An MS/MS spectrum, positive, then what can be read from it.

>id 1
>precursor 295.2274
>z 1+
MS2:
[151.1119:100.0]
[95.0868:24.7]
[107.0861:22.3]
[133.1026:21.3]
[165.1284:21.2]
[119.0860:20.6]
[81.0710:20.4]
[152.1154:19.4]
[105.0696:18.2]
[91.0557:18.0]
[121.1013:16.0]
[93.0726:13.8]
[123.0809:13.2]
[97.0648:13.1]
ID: Ion formula C18H31O3+; adduct and structure open. Estimated probability 1.00. Elutes at 4.4 min.
Peak assignments: 81.0710: C6H9+ | 95.0868: C7H11+ | 97.0648: C6H9O+ | 105.0696: C8H9+ | 107.0861: C8H11+ | 119.0860: C9H11+ | 121.1013: C9H13+ | 123.0809: C8H11O+ | 133.1026: C10H13+ | 151.1119: C10H15O+ | 165.1284: C11H17O+

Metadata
Sample origin: Mus musculus
MS platform: maXis
Preparation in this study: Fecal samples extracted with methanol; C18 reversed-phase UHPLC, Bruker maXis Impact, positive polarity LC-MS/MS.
Material: feces
Extract: methanol
Method: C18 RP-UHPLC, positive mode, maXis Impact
Dataset: SEED Mouse Fecal
Accession: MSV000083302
